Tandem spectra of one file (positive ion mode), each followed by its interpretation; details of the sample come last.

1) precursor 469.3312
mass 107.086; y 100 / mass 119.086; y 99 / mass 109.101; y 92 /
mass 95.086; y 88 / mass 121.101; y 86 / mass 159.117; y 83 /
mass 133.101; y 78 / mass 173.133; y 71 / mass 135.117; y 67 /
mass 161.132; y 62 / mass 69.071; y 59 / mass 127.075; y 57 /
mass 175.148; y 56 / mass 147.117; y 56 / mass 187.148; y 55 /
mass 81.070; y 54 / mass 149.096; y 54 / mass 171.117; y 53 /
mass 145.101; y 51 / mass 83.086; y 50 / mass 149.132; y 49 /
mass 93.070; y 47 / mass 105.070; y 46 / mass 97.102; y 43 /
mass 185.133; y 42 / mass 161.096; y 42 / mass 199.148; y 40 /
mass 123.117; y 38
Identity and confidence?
[M+H]+ of C30H44O4; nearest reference C(=O)(O)C1(C)CCC2(C)CCC3(C)C(=C2C1)CC(=O)C1C2(C)CCC(=O)C(C)(C)C2CCC13C, or a close isomer. RT = 301 s.
Annotated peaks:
  199.148 C15H19+
  187.148 C14H19+
  173.133 C13H17+
  171.117 C13H15+
  161.096 C11H13O+
  149.096 C10H13O+
  119.086 C9H11+
  109.101 C8H13+
  107.086 C8H11+
  105.070 C8H9+
  95.086 C7H11+
  93.070 C7H9+
  81.070 C6H9+
  69.071 C5H9+

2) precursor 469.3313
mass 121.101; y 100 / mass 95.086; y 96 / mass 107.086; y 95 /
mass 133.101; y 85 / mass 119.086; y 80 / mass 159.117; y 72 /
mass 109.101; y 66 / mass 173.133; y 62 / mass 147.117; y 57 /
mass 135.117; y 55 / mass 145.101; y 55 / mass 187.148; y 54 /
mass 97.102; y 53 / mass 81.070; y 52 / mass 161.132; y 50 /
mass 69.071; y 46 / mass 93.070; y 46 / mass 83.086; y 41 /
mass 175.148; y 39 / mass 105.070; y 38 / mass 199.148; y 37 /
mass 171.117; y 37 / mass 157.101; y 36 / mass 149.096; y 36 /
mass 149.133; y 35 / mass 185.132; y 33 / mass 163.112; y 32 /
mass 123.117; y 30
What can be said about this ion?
[M+H]+ of C30H44O4; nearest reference CC1(C(=O)O)CCC2(C)CCC3(C)C(=C2C1)CC(=O)C1C2(C)CCC(=O)C(C)(C)C2CCC13C, or a close isomer. RT = 302 s.
Annotated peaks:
  199.148 C15H19+
  187.148 C14H19+
  173.133 C13H17+
  171.117 C13H15+
  163.112 C11H15O+
  157.101 C12H13+
  149.096 C10H13O+
  119.086 C9H11+
  109.101 C8H13+
  107.086 C8H11+
  105.070 C8H9+
  95.086 C7H11+
  93.070 C7H9+
  81.070 C6H9+
  69.071 C5H9+

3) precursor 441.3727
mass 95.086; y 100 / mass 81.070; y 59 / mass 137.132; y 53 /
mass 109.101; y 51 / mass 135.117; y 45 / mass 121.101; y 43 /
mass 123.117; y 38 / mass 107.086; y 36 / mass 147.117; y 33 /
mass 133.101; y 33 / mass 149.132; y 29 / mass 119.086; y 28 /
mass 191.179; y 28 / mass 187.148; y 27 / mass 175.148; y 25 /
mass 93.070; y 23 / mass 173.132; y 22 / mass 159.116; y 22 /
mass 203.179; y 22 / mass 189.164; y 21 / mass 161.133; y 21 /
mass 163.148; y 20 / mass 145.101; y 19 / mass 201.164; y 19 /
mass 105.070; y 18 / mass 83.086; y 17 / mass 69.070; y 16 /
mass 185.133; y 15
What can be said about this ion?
Neutral formula C30H52O4 ([M+H-2H2O]+); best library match Protopanaxatriol, SMILES CC(C)=CCCC(C)(O)C1CCC2(C)C1C(O)CC1C3(C)CCC(O)C(C)(C)C3C(O)CC12C. Stereochemistry is not determined. (Prenol lipids). RT = 308 s.
Annotated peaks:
  201.164 C15H21+
  189.164 C14H21+
  187.148 C14H19+
  173.132 C13H17+
  163.148 C12H19+
  119.086 C9H11+
  109.101 C8H13+
  107.086 C8H11+
  105.070 C8H9+
  95.086 C7H11+
  93.070 C7H9+
  83.086 C6H11+
  81.070 C6H9+
  69.070 C5H9+

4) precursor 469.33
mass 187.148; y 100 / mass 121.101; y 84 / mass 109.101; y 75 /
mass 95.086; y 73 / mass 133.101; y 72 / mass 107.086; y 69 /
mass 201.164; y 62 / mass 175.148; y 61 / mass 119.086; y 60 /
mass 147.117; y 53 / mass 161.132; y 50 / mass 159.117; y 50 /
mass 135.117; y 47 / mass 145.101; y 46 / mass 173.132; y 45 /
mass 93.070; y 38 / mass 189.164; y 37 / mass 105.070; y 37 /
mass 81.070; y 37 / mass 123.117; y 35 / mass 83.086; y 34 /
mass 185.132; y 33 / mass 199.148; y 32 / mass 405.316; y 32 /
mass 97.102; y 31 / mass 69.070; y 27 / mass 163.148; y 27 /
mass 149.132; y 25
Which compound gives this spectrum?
[M+H]+ of C30H44O4; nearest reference CC1(C(=O)O)CCC2(C)CCC3(C)C(=C2C1)CC(=O)C1C2(C)CCC(=O)C(C)(C)C2CCC13C, or a close isomer. RT = 314 s.
Annotated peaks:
  199.148 C15H19+
  189.164 C14H21+
  187.148 C14H19+
  173.132 C13H17+
  163.148 C12H19+
  119.086 C9H11+
  109.101 C8H13+
  107.086 C8H11+
  105.070 C8H9+
  95.086 C7H11+
  93.070 C7H9+
  81.070 C6H9+
  69.070 C5H9+

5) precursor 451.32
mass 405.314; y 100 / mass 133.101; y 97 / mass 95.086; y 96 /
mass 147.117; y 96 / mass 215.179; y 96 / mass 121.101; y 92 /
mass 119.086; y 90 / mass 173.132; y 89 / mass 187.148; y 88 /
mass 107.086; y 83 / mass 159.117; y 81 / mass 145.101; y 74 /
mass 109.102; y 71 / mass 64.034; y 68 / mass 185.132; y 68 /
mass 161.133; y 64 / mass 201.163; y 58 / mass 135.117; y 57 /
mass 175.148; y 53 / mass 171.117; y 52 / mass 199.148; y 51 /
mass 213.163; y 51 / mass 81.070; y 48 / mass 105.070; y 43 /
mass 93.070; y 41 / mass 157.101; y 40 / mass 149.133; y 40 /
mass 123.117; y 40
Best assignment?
Level 3: C30H42O3 | [M+H]+ | Dysolenticin B or isomer | CC(C)=CC1C=C(C2CCC3(C)C4=CCC5C(C)(C)C(=O)CCC5(C)C4CCC23C)C(=O)O1. Belongs to Prenol lipids. RT = 314 s.
Annotated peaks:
  405.314 C29H41O+ (loss of CH2O2)
  215.179 C16H23+
  213.163 C16H21+
  201.163 C15H21+
  199.148 C15H19+
  187.148 C14H19+
  185.132 C14H17+
  173.132 C13H17+
  171.117 C13H15+
  157.101 C12H13+
  119.086 C9H11+
  107.086 C8H11+

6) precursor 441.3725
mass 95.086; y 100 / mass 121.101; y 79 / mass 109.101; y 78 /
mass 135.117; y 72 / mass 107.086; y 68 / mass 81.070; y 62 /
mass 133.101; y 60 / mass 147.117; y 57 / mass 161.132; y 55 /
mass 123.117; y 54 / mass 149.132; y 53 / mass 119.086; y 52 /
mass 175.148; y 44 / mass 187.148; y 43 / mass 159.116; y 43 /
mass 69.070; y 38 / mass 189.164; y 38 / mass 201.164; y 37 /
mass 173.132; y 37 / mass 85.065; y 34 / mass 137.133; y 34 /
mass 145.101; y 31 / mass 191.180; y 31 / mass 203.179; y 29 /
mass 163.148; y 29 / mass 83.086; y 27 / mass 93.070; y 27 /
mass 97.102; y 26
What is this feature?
Level 3: C30H48O2 | [M+H]+ | 22-Hydoxy-2-hopen-1-one or isomer | CC(C)(O)C1CCC2(C)C1CCC1(C)C2CCC2C3(C)C(=O)C=CC(C)(C)C3CCC21C. RT = 318 s.
Annotated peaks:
  203.179 C15H23+
  201.164 C15H21+
  191.180 C14H23+
  189.164 C14H21+
  187.148 C14H19+
  173.132 C13H17+
  163.148 C12H19+
  137.133 C10H17+
  119.086 C9H11+
  109.101 C8H13+
  107.086 C8H11+
  95.086 C7H11+
  93.070 C7H9+
  83.086 C6H11+
  81.070 C6H9+
  69.070 C5H9+

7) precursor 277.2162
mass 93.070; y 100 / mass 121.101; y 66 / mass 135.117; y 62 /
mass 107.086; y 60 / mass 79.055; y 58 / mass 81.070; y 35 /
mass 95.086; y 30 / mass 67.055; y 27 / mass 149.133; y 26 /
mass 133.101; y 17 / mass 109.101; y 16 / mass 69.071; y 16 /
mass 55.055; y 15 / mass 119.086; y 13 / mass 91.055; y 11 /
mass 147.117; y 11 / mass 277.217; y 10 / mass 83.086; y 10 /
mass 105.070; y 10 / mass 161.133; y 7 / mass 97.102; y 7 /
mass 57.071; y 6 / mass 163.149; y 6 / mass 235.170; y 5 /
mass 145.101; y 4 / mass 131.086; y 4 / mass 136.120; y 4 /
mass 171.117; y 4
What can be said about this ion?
Lipid FA 18:3;O (C18H30O3, [M+H-H2O]+), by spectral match. The places of the oxygens and of any double bond are not determined. Belongs to fatty acid. RT = 321 s.
Annotated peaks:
  277.217 C18H29O2+ (precursor)
  235.170 C15H23O2+ (loss of C3H6)
  163.149 C12H19+ (loss of C6H10O2)
  131.086 C10H11+ (loss of C8H18O2)
  119.086 C9H11+ (loss of C9H18O2)
  109.101 C8H13+ (loss of C10H16O2)
  107.086 C8H11+ (loss of C10H18O2)
  105.070 C8H9+ (loss of C10H20O2)
  97.102 C7H13+ (loss of C11H16O2)
  95.086 C7H11+ (loss of C11H18O2)
  93.070 C7H9+ (loss of C11H20O2)
  91.055 C7H7+ (loss of C11H22O2)
  83.086 C6H11+ (loss of C12H18O2)
  81.070 C6H9+ (loss of C12H20O2)
  79.055 C6H7+ (loss of C12H22O2)
  69.071 C5H9+
  67.055 C5H7+
  57.071 C4H9+
  55.055 C4H7+

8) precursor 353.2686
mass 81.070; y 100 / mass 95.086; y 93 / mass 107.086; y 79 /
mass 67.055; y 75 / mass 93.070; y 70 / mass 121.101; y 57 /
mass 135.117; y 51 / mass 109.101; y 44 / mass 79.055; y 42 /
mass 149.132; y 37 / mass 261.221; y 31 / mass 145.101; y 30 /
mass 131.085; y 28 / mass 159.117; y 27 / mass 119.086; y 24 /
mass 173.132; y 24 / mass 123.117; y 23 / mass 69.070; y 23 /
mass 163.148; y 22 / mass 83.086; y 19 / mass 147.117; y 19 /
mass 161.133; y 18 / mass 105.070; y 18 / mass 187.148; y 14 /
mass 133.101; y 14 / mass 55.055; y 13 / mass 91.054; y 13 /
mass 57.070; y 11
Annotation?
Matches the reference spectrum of MG 18:3: C21H36O4, ion [M+H]+. Double-bond position and branching are not determined. Compound class: monoacylglycerol. RT = 322 s.
Annotated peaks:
  261.221 C18H29O+ (loss of C3H8O3)
  187.148 C14H19+ (loss of C7H18O4)
  173.132 C13H17+ (loss of C8H20O4)
  163.148 C12H19+ (loss of C9H18O4)
  131.085 C10H11+
  119.086 C9H11+
  109.101 C8H13+
  107.086 C8H11+
  105.070 C8H9+
  95.086 C7H11+
  93.070 C7H9+
  91.054 C7H7+
  83.086 C6H11+
  81.070 C6H9+
  79.055 C6H7+
  69.070 C5H9+
  67.055 C5H7+
  57.070 C4H9+
  55.055 C4H7+

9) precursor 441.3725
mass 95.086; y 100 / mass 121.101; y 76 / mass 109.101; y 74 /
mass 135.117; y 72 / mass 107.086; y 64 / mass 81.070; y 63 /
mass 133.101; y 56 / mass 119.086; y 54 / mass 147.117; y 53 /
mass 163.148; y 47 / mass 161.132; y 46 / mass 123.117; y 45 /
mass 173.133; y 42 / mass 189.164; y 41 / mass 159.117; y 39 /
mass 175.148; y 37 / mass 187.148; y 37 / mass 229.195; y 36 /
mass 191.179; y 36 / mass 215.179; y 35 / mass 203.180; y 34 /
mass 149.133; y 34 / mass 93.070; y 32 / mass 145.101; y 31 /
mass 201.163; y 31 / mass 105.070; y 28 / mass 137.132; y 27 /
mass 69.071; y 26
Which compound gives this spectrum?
Neutral formula C30H48O2 ([M+H]+); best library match 22-Hydoxy-2-hopen-1-one, SMILES CC(C)(O)C1CCC2(C)C1CCC1(C)C2CCC2C3(C)C(=O)C=CC(C)(C)C3CCC21C. Alternative with the same formula: Soyaspongenol C (CC1(C)C=CC2(C)CCC3(C)C(=CCC4C5(C)CCC(O)C(C)(CO)C5CCC43C)C2C1). RT = 332 s.
Annotated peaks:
  215.179 C16H23+
  203.180 C15H23+
  201.163 C15H21+
  191.179 C14H23+
  189.164 C14H21+
  187.148 C14H19+
  173.133 C13H17+
  163.148 C12H19+
  137.132 C10H17+
  119.086 C9H11+
  109.101 C8H13+
  107.086 C8H11+
  105.070 C8H9+
  95.086 C7H11+
  93.070 C7H9+
  81.070 C6H9+
  69.071 C5H9+

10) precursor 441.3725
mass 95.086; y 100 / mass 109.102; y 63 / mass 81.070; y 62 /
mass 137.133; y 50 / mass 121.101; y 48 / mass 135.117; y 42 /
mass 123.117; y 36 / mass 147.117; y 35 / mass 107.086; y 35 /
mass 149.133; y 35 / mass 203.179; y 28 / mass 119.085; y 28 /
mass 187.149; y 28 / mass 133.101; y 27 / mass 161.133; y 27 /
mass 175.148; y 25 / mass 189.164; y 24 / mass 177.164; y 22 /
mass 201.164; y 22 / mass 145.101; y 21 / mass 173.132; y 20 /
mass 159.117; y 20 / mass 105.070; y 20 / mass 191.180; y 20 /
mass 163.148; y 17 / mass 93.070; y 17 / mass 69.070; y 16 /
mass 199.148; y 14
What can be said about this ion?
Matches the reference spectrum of 22-Hydoxy-2-hopen-1-one. Formula C30H48O2, ion [M+H]+, structure CC(C)(O)C1CCC2(C)C1CCC1(C)C2CCC2C3(C)C(=O)C=CC(C)(C)C3CCC21C. RT = 335 s.
Annotated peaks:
  203.179 C15H23+
  201.164 C15H21+
  199.148 C15H19+
  191.180 C14H23+
  189.164 C14H21+
  187.149 C14H19+
  177.164 C13H21+
  173.132 C13H17+
  163.148 C12H19+
  137.133 C10H17+
  119.085 C9H11+
  109.102 C8H13+
  107.086 C8H11+
  105.070 C8H9+
  95.086 C7H11+
  93.070 C7H9+
  81.070 C6H9+
  69.070 C5H9+

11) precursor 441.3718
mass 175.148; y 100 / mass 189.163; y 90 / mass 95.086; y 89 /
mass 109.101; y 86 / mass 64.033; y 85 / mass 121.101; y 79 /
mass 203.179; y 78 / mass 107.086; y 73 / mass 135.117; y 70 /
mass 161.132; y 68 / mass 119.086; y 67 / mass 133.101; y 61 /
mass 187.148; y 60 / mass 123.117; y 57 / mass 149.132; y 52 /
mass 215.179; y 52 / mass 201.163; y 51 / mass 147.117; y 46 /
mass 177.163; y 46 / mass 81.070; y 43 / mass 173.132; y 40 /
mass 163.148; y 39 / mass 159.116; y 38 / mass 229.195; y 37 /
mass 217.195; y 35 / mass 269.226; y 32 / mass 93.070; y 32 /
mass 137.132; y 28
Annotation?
Soyaspongenol C, C30H48O2, [M+H]+, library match (level 2). SMILES CC1(C)C=CC2(C)CCC3(C)C(=CCC4C5(C)CCC(O)C(C)(CO)C5CCC43C)C2C1 Ambiguous: 22-Hydoxy-2-hopen-1-one (CC(C)(O)C1CCC2(C)C1CCC1(C)C2CCC2C3(C)C(=O)C=CC(C)(C)C3CCC21C) fits too. Belongs to Prenol lipids. RT = 339 s.
Annotated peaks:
  269.226 C20H29+ (loss of C10H20O2)
  229.195 C17H25+
  217.195 C16H25+
  215.179 C16H23+
  203.179 C15H23+
  201.163 C15H21+
  189.163 C14H21+
  187.148 C14H19+
  177.163 C13H21+
  173.132 C13H17+
  163.148 C12H19+
  137.132 C10H17+
  119.086 C9H11+
  109.101 C8H13+
  107.086 C8H11+
  95.086 C7H11+
  93.070 C7H9+
  81.070 C6H9+

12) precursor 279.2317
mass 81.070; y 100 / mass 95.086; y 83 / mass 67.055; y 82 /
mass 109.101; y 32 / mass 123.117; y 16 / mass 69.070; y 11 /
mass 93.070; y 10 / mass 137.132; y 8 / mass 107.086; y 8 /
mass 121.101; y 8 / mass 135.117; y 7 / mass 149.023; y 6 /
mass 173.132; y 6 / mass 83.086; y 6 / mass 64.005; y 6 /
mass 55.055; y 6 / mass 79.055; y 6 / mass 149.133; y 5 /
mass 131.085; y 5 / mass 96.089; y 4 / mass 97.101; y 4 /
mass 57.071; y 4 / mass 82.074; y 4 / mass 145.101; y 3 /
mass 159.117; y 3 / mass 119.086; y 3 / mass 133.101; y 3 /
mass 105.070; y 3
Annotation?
[M+H]+ of FA 18:3, C18H30O2; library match, given at the level the spectrum supports. Belongs to fatty acid. RT = 340 s.
Annotated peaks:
  137.132 C10H17+ (loss of C8H14O2)
  131.085 C10H11+ (loss of C8H20O2)
  119.086 C9H11+ (loss of C9H20O2)
  109.101 C8H13+ (loss of C10H18O2)
  107.086 C8H11+ (loss of C10H20O2)
  105.070 C8H9+ (loss of C10H22O2)
  97.101 C7H13+ (loss of C11H18O2)
  95.086 C7H11+ (loss of C11H20O2)
  93.070 C7H9+ (loss of C11H22O2)
  83.086 C6H11+ (loss of C12H20O2)
  81.070 C6H9+ (loss of C12H22O2)
  79.055 C6H7+
  69.070 C5H9+
  67.055 C5H7+
  55.055 C4H7+

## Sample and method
Organism: Euphorbiaceae
Acquired on: Q-Exactive Plus
Preparation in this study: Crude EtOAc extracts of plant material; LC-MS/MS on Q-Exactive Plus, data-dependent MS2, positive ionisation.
Extract: ethyl acetate
Material: plant crude extract
Setting: New Caledonia
Method: Q-Exactive Plus, ddMS2, positive mode
Dataset: New Caledonian Euphorbiaceae part2
